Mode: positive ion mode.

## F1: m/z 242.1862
mz 84.0808; abundance 40; id C5H10N+ / mz 85.0397; abundance 23; id C3H5N2O+ / mz 86.0964; abundance 37; id C5H12N+ / mz 141.1023; abundance 33; id C7H13N2O+ / mz 225.1598; abundance 77; id C12H21N2O2+ / mz 242.1864; abundance 100; id C12H24N3O2+ precursor
Call: C12H24N3O2+; most likely C12H23N3O2 as [M+H]+. No structure assigned.
Possible structures for C12H23N3O2 [M+H]+ (probability): 3-(4-aminobutyl)-6-(2-methylpropyl)piperazine-2,5-dione, CC(C)CC1NC(=O)C(CCCCN)NC1=O 0.17 | other 0.83

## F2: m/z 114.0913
mz 69.0699; abundance 5; id C5H9+ / mz 72.0808; abundance 5; id C4H10N+ / mz 79.0542; abundance 5; id C6H7+ / mz 96.0808; abundance 4; id C6H10N+ / mz 97.0648; abundance 2; id C6H9O+ / mz 114.0914; abundance 100; id C6H12NO+ precursor
Call: C6H11NO, seen as [M+H]+. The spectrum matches Caprolactam, O=C1CCCCCN1 (MSI level 2). The spectrum does not separate it from Cyclohexanone oxime (ON=C1CCCCC1). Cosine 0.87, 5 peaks.

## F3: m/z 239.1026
mz 56.0495; abundance 60; id C3H6N+ / mz 74.0237; abundance 24; id C2H4NO2+ / mz 74.0601; abundance 15; id C3H8NO+ / mz 84.0444; abundance 8; id C4H6NO+ / mz 89.0598; abundance 10; id C4H9O2+ / mz 102.0550; abundance 66; id C4H8NO2+ / mz 106.0653; abundance 12; id C7H8N+ / mz 120.0444; abundance 29; id C7H6NO+ / mz 130.0652; abundance 59; id C9H8N+ / mz 132.0445; abundance 52; id C8H6NO+ / mz 138.0551; abundance 5; id C7H8NO2+ / mz 148.0757; abundance 29; id C9H10NO+ / mz 150.0551; abundance 42; id C8H8NO2+ / mz 175.0868; abundance 12; id C10H11N2O+ / mz 177.1019; abundance 11; id C10H13N2O+ / mz 203.0816; abundance 100; id C11H11N2O2+ / mz 221.0922; abundance 37; id C11H13N2O3+ / mz 239.1032; abundance 28; id C11H15N2O4+ precursor
Call: C11H15N2O4+; most likely C11H14N2O4 as [M+H]+. No structure assigned.
Possible structures for C11H14N2O4 [M+H]+ (probability): NC(CCNc1ccccc1C(=O)O)C(=O)O (in silico) 0.22 | other 0.78

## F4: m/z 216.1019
mz 130.0651; abundance 11; id C9H8N+ / mz 158.0601; abundance 79; id C10H8NO+ / mz 216.1019; abundance 100; id C13H14NO2+ precursor
Call: C13H14NO2+; most likely C13H13NO2 as [M+H]+. No structure assigned.

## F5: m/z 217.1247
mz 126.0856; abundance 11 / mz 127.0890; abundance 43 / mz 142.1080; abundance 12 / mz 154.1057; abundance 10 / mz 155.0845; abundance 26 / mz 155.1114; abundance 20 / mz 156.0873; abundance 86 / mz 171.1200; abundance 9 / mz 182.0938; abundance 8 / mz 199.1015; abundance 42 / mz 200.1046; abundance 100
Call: No confident match or formula.

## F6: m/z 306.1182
mz 86.0964; abundance 100; id C5H12N+ / mz 89.0418; abundance 25 / mz 120.0445; abundance 41; id C7H6NO+ / mz 128.0343; abundance 17; id C5H6NO3+ / mz 129.0183; abundance 16; id C5H5O4+ / mz 132.1019; abundance 42; id C6H14NO2+ / mz 133.0589; abundance 9 / mz 138.0550; abundance 79; id C7H8NO2+ / mz 139.0030; abundance 8 / mz 151.0699; abundance 8 / mz 196.0970; abundance 23; id C10H14NO3+ / mz 203.0717; abundance 11 / mz 224.0919; abundance 17; id C11H14NO4+ / mz 242.1023; abundance 47; id C11H16NO5+ / mz 260.1130; abundance 96; id C11H18NO6+ / mz 270.1068; abundance 18 / mz 288.1085; abundance 18; id C12H18NO7+ / mz 306.1194; abundance 87; id C12H20NO8+ precursor
Call: Ion formula C12H20NO8+; adduct and structure open.

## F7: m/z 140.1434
mz 43.0179; abundance 28 / mz 58.0652; abundance 85; id C3H8N+ / mz 99.0805; abundance 17 / mz 140.1435; abundance 100; id C9H18N+ precursor
Call: Ion formula C9H18N+; adduct and structure open.
Possible structures for C9H18N [M]+ (probability): 4-ethylidene-1,1-dimethylpiperidin-1-ium, CC=C1CC[N+](C)(C)CC1 0.05 | 1,1,4-trimethyl-2,3,6,7-tetrahydroazepin-1-ium, CC1=CCC[N+](C)(C)CC1 0.04 | 1,1,3,5-tetramethyl-3,6-dihydro-2H-pyridin-1-ium, CC1=CC(C)C[N+](C)(C)C1 0.04 | CCC1=CCC[N+](C)(C)C1 (in silico) 0.04 | other 0.83

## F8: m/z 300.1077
mz 85.0284; abundance 30; id C4H5O2+ / mz 97.0283; abundance 6; id C5H5O2+ / mz 120.0443; abundance 48; id C7H6NO+ / mz 127.0390; abundance 9; id C6H7O3+ / mz 138.0549; abundance 100; id C7H8NO2+ / mz 145.0494; abundance 6; id C6H9O4+ / mz 162.0548; abundance 8; id C9H8NO2+ / mz 180.0650; abundance 8; id C9H10NO3+ / mz 198.0550; abundance 12; id C12H8NO2+ / mz 264.0865; abundance 19; id C13H14NO5+ / mz 282.0979; abundance 7; id C13H16NO6+ / mz 300.1083; abundance 22; id C13H18NO7+ precursor
Call: C13H18NO7+; most likely C13H17NO7 as [M+H]+. No structure assigned.
Possible structures for C13H17NO7 [M+H]+ (probability): O=C(O)c1ccccc1NC1OC(CO)C(O)C(O)C1O 0.36 | anthraniloyl-O-glucose, Nc1ccccc1C(=O)OC1OC(CO)C(O)C(O)C1O 0.05 | other 0.59

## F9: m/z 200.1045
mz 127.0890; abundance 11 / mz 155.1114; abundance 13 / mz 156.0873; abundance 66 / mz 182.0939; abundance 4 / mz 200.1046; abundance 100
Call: Not annotated.

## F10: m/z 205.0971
mz 118.0651; abundance 36; id C8H8N+ / mz 132.0808; abundance 11; id C9H10N+ / mz 143.0731; abundance 5 / mz 144.0808; abundance 20; id C10H10N+ / mz 146.0601; abundance 87; id C9H8NO+ / mz 159.0917; abundance 10; id C10H11N2+ / mz 170.0602; abundance 7; id C11H8NO+ / mz 188.0706; abundance 100; id C11H10NO2+ / mz 205.0968; abundance 5; id C11H13N2O2+ precursor
Call: Level 2: Tryptophan | C11H12N2O2 | [M+H]+ | NC(Cc1c[nH]c2ccccc12)C(=O)O Ambiguous: O=C(O)CNCc1c[nH]c2ccccc12 fits too.

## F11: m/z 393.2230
mz 72.0808; abundance 34; id C4H10N+ / mz 86.0964; abundance 33; id C5H12N+ / mz 150.0914; abundance 46; id C9H12NO+ / mz 216.1228; abundance 20; id C10H18NO4+ / mz 309.1808; abundance 100; id C16H25N2O4+ / mz 357.2020; abundance 49; id C17H29N2O6+ / mz 375.2124; abundance 23; id C17H31N2O7+
Call: C17H33N2O8+ fits the precursor and fragments; [M+H]+ of C17H32N2O8. Structure not assigned.

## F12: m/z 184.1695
mz 45.0335; abundance 31; id C2H5O+ / mz 72.0444; abundance 32; id C3H6NO+ / mz 102.0913; abundance 13; id C5H12NO+ / mz 128.1070; abundance 100; id C7H14NO+ / mz 184.1696; abundance 15; id C11H22NO+ precursor
Call: Ion formula C11H22NO+; adduct and structure open.

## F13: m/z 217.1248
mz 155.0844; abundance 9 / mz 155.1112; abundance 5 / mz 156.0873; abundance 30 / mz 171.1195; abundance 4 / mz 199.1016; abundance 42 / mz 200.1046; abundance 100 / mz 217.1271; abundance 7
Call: Not annotated.

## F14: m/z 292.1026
mz 72.0808; abundance 66; id C4H10N+ / mz 118.0862; abundance 25; id C5H12NO2+ / mz 182.0812; abundance 27; id C9H12NO3+ / mz 210.0763; abundance 25; id C10H12NO4+ / mz 228.0868; abundance 48; id C10H14NO5+ / mz 246.0974; abundance 100; id C10H16NO6+ / mz 274.0931; abundance 19; id C11H16NO7+ / mz 292.1030; abundance 53; id C11H18NO8+ precursor
Call: Ion formula C11H18NO8+; adduct and structure open.

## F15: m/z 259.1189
mz 81.0447; abundance 100; id C4H5N2+ / mz 92.1102; abundance 8 / mz 122.0713; abundance 36; id C6H8N3+ / mz 123.0791; abundance 6 / mz 241.1085; abundance 5; id C13H13N4O+ / mz 259.1190; abundance 65; id C13H15N4O2+ precursor
Call: C13H15N4O2+; most likely C13H14N4O2 as [M+H]+. No structure assigned.
Possible structures for C13H14N4O2 [M+H]+ (probability): Cc1ncc(CNc2ccc(C(=O)O)cc2)c(N)n1 (in silico) 0.15 | other 0.85

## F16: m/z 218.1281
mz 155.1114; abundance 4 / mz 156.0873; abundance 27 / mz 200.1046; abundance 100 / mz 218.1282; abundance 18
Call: Unassigned.

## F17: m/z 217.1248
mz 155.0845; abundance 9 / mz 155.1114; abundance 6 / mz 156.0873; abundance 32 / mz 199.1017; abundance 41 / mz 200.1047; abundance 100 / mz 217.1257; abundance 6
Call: Unassigned.

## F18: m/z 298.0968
mz 136.0618; abundance 100; id C5H6N5+ protonated adenine / mz 298.0967; abundance 46; id C11H16N5O3S+ precursor
Call: Best structure, with high confidence: 5'-methylthioadenosine, CSCC1OC(n2cnc3c(N)ncnc32)C(O)C1O (C11H15N5O3S, [M+H]+).
Possible structures for C11H15N5O3S [M+H]+ (probability): 5'-methylthioadenosine, CSCC1OC(n2cnc3c(N)ncnc32)C(O)C1O 0.96 | other 0.04

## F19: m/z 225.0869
mz 88.0393; abundance 53; id C3H6NO2+ / mz 106.0651; abundance 37; id C7H8N+ / mz 118.0652; abundance 88; id C8H8N+ / mz 120.0444; abundance 49; id C7H6NO+ / mz 132.0444; abundance 81; id C8H6NO+ / mz 133.0760; abundance 26; id C8H9N2+ / mz 145.0761; abundance 23; id C9H9N2+ / mz 150.0550; abundance 25; id C8H8NO2+ / mz 161.0711; abundance 43; id C9H9N2O+ / mz 207.0765; abundance 100; id C10H11N2O3+ / mz 225.0875; abundance 27; id C10H13N2O4+ precursor
Call: Ion formula C10H13N2O4+; adduct and structure open.

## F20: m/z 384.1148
mz 136.0618; abundance 24; id C5H6N5+ protonated adenine / mz 162.0775; abundance 51; id C7H8N5+ / mz 188.0567; abundance 20; id C8H6N5O+ / mz 192.0516; abundance 31; id C7H6N5O2+ / mz 234.0622; abundance 16; id C9H8N5O3+ / mz 252.0727; abundance 100; id C9H10N5O4+ (*n1cnc2c(NC(CC(=O)O)C(=O)O)ncnc21) / mz 384.1150; abundance 40; id C14H18N5O8+ precursor
Call: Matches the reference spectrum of S-N6-succinyladenosine. Formula C14H17N5O8, ion [M+H]+, structure n1cn(C2OC(CO)C(O)C2O)c2ncnc(NC(CC(=O)O)C(=O)O)c12. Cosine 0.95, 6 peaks.
